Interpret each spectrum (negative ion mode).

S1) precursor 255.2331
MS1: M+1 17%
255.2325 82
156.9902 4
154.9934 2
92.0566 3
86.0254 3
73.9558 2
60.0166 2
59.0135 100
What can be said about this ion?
Likely formula C16H32O2 ([M-H]-, ion C16H31O2-). Estimated probability 0.94. Eluted at 647 s. Collision energy 35.
Ranked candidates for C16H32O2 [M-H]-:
- Palmitic acid, CCCCCCCCCCCCCCCC(=O)O (30%)
- Tetradecyl acetate, CCCCCCCCCCCCCCOC(C)=O (7%)
- none of these (63%)
Peaks:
- 59.0135 = C2H3O2-
- 255.2325 = C16H31O2- precursor

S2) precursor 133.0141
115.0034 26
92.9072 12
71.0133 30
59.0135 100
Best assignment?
Composition C4H5O5-; not identified further. Estimated probability 1.00. Eluted at 651 s. Collision energy 35.
Peaks:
- 59.0135 = C2H3O2- (loss of C2H2O3)
- 71.0133 = C3H3O2- (loss of CH2O3)
- 115.0034 = C4H3O4- (loss of H2O)

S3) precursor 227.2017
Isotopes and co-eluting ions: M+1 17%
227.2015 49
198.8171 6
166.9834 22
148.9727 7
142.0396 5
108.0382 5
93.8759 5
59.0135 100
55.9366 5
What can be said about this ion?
Likely formula C14H28O2 ([M-H]-, ion C14H27O2-). Estimated probability 0.93. Eluted at 624 s. Collision energy 35.
Ranked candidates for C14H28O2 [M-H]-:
- Dodecyl acetate, CCCCCCCCCCCCOC(C)=O (11%)
- Myristic acid, CCCCCCCCCCCCCC(=O)O (10%)
- none of these (79%)
Peaks:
- 59.0135 = C2H3O2-
- 227.2015 = C14H27O2- precursor

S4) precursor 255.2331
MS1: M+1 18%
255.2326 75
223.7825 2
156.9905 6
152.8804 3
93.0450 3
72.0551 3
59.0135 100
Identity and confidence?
Likely formula C16H32O2 ([M-H]-, ion C16H31O2-). Estimated probability 0.95. Eluted at 664 s. Collision energy 35.
Ranked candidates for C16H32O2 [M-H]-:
- Tetradecyl acetate, CCCCCCCCCCCCCCOC(C)=O (14%)
- tetradecan-2-yl acetate, CCCCCCCCCCCCC(C)OC(C)=O (3%)
- none of these (83%)
Peaks:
- 59.0135 = C2H3O2-
- 255.2326 = C16H31O2- precursor

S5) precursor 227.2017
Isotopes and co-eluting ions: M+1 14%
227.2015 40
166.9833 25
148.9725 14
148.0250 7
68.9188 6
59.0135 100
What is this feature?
Likely formula C14H28O2 ([M-H]-, ion C14H27O2-). Class: Fatty Acyls. Estimated probability 0.94. Eluted at 632 s. Collision energy 35.
Ranked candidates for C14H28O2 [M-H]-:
- Dodecyl acetate, CCCCCCCCCCCCOC(C)=O (11%)
- Myristic acid, CCCCCCCCCCCCCC(=O)O (10%)
- none of these (79%)
Peaks:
- 59.0135 = C2H3O2-
- 227.2015 = C14H27O2- precursor

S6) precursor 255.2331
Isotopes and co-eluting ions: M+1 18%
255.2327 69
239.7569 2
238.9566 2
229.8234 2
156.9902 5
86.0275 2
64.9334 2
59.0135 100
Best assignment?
Likely formula C16H32O2 ([M-H]-, ion C16H31O2-). Estimated probability 0.91. Eluted at 659 s. Collision energy 35.
Ranked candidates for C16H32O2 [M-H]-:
- Tetradecyl acetate, CCCCCCCCCCCCCCOC(C)=O (14%)
- none of these (86%)
Peaks:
- 59.0135 = C2H3O2-
- 255.2327 = C16H31O2- precursor

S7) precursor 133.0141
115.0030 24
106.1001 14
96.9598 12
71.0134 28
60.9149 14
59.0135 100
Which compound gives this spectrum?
Composition C4H5O5-; not identified further. Estimated probability 1.00. Eluted at 667 s. Collision energy 35.
Peaks:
- 59.0135 = C2H3O2- (loss of C2H2O3)
- 71.0134 = C3H3O2- (loss of CH2O3)
- 115.0030 = C4H3O4- (loss of H2O)

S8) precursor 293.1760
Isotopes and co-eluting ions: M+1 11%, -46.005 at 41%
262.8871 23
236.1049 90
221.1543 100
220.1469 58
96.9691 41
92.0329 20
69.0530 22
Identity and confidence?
Composition C17H25O4-; not identified further. Estimated probability 1.00. Eluted at 609 s. Collision energy 35.
Peaks:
- 220.1469 = C14H20O2-•
- 221.1543 = C14H21O2- (loss of C3H4O2)
- 236.1049 = C13H16O4-•

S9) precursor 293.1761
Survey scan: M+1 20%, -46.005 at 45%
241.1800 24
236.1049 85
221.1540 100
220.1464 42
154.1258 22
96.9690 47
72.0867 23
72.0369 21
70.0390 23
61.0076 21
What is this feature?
Composition C17H25O4-; not identified further. Estimated probability 1.00. Eluted at 657 s. Collision energy 35.
Peaks:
- 220.1464 = C14H20O2-•
- 221.1540 = C14H21O2- (loss of C3H4O2)
- 236.1049 = C13H16O4-•

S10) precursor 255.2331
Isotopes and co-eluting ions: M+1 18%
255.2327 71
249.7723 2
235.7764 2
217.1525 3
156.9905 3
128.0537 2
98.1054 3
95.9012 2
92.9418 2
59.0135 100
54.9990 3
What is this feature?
Likely formula C16H32O2 ([M-H]-, ion C16H31O2-). Estimated probability 0.95. Eluted at 652 s. Collision energy 35.
Ranked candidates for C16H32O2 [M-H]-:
- Tetradecyl acetate, CCCCCCCCCCCCCCOC(C)=O (15%)
- tetradecan-2-yl acetate, CCCCCCCCCCCCC(C)OC(C)=O (3%)
- none of these (82%)
Peaks:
- 59.0135 = C2H3O2-
- 255.2327 = C16H31O2- precursor

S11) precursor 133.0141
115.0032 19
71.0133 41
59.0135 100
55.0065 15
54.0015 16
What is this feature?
Composition C4H5O5-; not identified further. Estimated probability 1.00. Eluted at 657 s. Collision energy 35.
Peaks:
- 59.0135 = C2H3O2- (loss of C2H2O3)
- 71.0133 = C3H3O2- (loss of CH2O3)
- 115.0032 = C4H3O4- (loss of H2O)

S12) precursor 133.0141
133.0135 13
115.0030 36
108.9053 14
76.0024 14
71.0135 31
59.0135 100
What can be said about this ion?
Composition C4H5O5-; not identified further. Estimated probability 1.00. Eluted at 619 s. Collision energy 35.
Peaks:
- 59.0135 = C2H3O2- (loss of C2H2O3)
- 71.0135 = C3H3O2- (loss of CH2O3)
- 115.0030 = C4H3O4- (loss of H2O)
- 133.0135 = C4H5O5- precursor

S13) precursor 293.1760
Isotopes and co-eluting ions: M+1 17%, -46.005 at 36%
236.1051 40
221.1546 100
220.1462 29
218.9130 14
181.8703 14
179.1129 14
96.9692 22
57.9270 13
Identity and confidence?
Composition C17H25O4-; not identified further. Estimated probability 1.00. Eluted at 651 s. Collision energy 35.
Peaks:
- 220.1462 = C14H20O2-•
- 221.1546 = C14H21O2- (loss of C3H4O2)
- 236.1051 = C13H16O4-•

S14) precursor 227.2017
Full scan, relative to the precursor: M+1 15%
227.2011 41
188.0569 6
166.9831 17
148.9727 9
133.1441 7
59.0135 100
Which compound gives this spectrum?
Likely formula C14H28O2 ([M-H]-, ion C14H27O2-). Estimated probability 0.94. Eluted at 642 s. Collision energy 35.
Ranked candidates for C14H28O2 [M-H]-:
- Dodecyl acetate, CCCCCCCCCCCCOC(C)=O (11%)
- Myristic acid, CCCCCCCCCCCCCC(=O)O (10%)
- none of these (79%)
Peaks:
- 59.0135 = C2H3O2-
- 227.2011 = C14H27O2- precursor

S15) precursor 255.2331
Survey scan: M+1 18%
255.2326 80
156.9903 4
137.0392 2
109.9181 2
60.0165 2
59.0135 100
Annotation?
Likely formula C16H32O2 ([M-H]-, ion C16H31O2-). Estimated probability 0.94. Eluted at 611 s. Collision energy 35.
Ranked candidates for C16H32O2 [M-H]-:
- Palmitic acid, CCCCCCCCCCCCCCCC(=O)O (30%)
- Tetradecyl acetate, CCCCCCCCCCCCCCOC(C)=O (7%)
- none of these (63%)
Peaks:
- 59.0135 = C2H3O2-
- 255.2326 = C16H31O2- precursor

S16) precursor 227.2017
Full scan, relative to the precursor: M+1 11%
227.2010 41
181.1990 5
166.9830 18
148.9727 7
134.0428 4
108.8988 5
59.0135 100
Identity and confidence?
Likely formula C14H28O2 ([M-H]-, ion C14H27O2-). Class: Fatty Acyls. Estimated probability 0.94. Eluted at 648 s. Collision energy 35.
Ranked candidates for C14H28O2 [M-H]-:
- Dodecyl acetate, CCCCCCCCCCCCOC(C)=O (11%)
- Myristic acid, CCCCCCCCCCCCCC(=O)O (10%)
- none of these (79%)
Peaks:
- 59.0135 = C2H3O2-
- 227.2010 = C14H27O2- precursor

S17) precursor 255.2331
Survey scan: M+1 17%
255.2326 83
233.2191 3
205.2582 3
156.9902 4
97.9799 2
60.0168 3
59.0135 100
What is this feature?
Likely formula C16H32O2 ([M-H]-, ion C16H31O2-). Estimated probability 0.94. Eluted at 617 s. Collision energy 35.
Ranked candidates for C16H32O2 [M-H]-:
- Palmitic acid, CCCCCCCCCCCCCCCC(=O)O (30%)
- Tetradecyl acetate, CCCCCCCCCCCCCCOC(C)=O (7%)
- none of these (63%)
Peaks:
- 59.0135 = C2H3O2-
- 255.2326 = C16H31O2- precursor

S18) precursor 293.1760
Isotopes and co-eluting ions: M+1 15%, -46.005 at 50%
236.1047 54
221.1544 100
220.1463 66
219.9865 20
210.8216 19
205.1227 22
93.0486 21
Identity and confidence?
The ion is best explained as C17H25O4-. Eluted at 630 s. Collision energy 35.
Peaks:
- 205.1227 = C13H17O2- (loss of C4H8O2)
- 220.1463 = C14H20O2-•
- 221.1544 = C14H21O2- (loss of C3H4O2)
- 236.1047 = C13H16O4-•

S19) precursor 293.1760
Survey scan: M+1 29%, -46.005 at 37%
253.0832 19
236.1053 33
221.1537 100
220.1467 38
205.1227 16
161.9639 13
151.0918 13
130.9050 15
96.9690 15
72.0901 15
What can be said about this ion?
Composition C17H25O4-; not identified further. Estimated probability 1.00. Eluted at 619 s. Collision energy 35.
Peaks:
- 205.1227 = C13H17O2- (loss of C4H8O2)
- 220.1467 = C14H20O2-•
- 221.1537 = C14H21O2- (loss of C3H4O2)
- 236.1053 = C13H16O4-•

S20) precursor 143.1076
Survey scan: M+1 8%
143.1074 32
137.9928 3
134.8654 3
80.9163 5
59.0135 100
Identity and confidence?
Composition C8H15O2-; not identified further. Estimated probability 0.99. Eluted at 649 s. Collision energy 35.
Peaks:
- 59.0135 = C2H3O2- (loss of C6H12)
- 143.1074 = C8H15O2- precursor

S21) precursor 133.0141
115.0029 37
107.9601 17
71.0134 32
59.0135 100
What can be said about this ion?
Composition C4H5O5-; not identified further. Estimated probability 1.00. Eluted at 635 s. Collision energy 35.
Peaks:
- 59.0135 = C2H3O2- (loss of C2H2O3)
- 71.0134 = C3H3O2- (loss of CH2O3)
- 115.0029 = C4H3O4- (loss of H2O)

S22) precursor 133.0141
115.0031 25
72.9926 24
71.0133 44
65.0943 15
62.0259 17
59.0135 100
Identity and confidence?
Composition C4H5O5-; not identified further. Estimated probability 1.00. Eluted at 630 s. Collision energy 35.
Peaks:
- 59.0135 = C2H3O2- (loss of C2H2O3)
- 71.0133 = C3H3O2- (loss of CH2O3)
- 72.9926 = C2HO3- (loss of C2H4O2)
- 115.0031 = C4H3O4- (loss of H2O)

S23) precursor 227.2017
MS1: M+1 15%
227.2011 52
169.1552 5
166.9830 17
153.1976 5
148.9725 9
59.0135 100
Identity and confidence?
Likely formula C14H28O2 ([M-H]-, ion C14H27O2-). Estimated probability 0.94. Eluted at 613 s. Collision energy 35.
Ranked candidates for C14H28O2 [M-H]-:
- Dodecyl acetate, CCCCCCCCCCCCOC(C)=O (11%)
- Myristic acid, CCCCCCCCCCCCCC(=O)O (10%)
- none of these (79%)
Peaks:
- 59.0135 = C2H3O2-
- 227.2011 = C14H27O2- precursor

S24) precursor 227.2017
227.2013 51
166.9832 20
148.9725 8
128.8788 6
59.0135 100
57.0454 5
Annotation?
Likely formula C14H28O2 ([M-H]-, ion C14H27O2-). Class: Fatty Acyls. Estimated probability 0.94. Eluted at 663 s. Collision energy 35.
Ranked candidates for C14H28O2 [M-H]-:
- Dodecyl acetate, CCCCCCCCCCCCOC(C)=O (11%)
- Myristic acid, CCCCCCCCCCCCCC(=O)O (10%)
- none of these (79%)
Peaks:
- 59.0135 = C2H3O2-
- 227.2013 = C14H27O2- precursor

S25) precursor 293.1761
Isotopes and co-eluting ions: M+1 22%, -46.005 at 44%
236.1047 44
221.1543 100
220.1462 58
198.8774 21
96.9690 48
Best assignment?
Composition C17H25O4-; not identified further. Estimated probability 1.00. Eluted at 615 s. Collision energy 35.
Peaks:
- 220.1462 = C14H20O2-•
- 221.1543 = C14H21O2- (loss of C3H4O2)
- 236.1047 = C13H16O4-•

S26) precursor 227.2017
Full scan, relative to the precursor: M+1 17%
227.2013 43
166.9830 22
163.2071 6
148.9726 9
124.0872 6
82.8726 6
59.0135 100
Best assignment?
Likely formula C14H28O2 ([M-H]-, ion C14H27O2-). Class: Fatty Acyls. Estimated probability 0.94. Eluted at 658 s. Collision energy 35.
Ranked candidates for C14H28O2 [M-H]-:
- Dodecyl acetate, CCCCCCCCCCCCOC(C)=O (11%)
- Myristic acid, CCCCCCCCCCCCCC(=O)O (10%)
- none of these (79%)
Peaks:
- 59.0135 = C2H3O2-
- 227.2013 = C14H27O2- precursor

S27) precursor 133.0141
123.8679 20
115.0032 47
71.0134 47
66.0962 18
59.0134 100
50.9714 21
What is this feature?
Composition C4H5O5-; not identified further. Estimated probability 1.00. Eluted at 624 s. Collision energy 35.
Peaks:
- 59.0134 = C2H3O2- (loss of C2H2O3)
- 71.0134 = C3H3O2- (loss of CH2O3)
- 115.0032 = C4H3O4- (loss of H2O)

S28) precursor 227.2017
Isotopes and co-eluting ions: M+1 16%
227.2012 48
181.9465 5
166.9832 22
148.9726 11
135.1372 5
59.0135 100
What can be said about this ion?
Likely formula C14H28O2 ([M-H]-, ion C14H27O2-). Estimated probability 0.94. Eluted at 619 s. Collision energy 35.
Ranked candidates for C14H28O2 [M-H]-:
- Dodecyl acetate, CCCCCCCCCCCCOC(C)=O (11%)
- Myristic acid, CCCCCCCCCCCCCC(=O)O (10%)
- none of these (79%)
Peaks:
- 59.0135 = C2H3O2-
- 227.2012 = C14H27O2- precursor

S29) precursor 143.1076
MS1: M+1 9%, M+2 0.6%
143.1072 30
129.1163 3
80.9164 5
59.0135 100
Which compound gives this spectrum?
Composition C8H15O2-; not identified further. Estimated probability 0.99. Eluted at 659 s. Collision energy 35.
Peaks:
- 59.0135 = C2H3O2- (loss of C6H12)
- 143.1072 = C8H15O2- precursor

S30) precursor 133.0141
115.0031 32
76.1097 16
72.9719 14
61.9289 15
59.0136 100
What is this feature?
Composition C4H5O5-; not identified further. Estimated probability 1.00. Eluted at 662 s. Collision energy 35.
Peaks:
- 59.0136 = C2H3O2- (loss of C2H2O3)
- 115.0031 = C4H3O4- (loss of H2O)

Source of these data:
Source: Vibrio cholerae
Mass spectrometer: Thermo Fusion Orbitrap
This injection: method: hilic neg; strain: N16961 background; material: bacterial cells; sample source: Bacterial origin; factor: mutanat
Study: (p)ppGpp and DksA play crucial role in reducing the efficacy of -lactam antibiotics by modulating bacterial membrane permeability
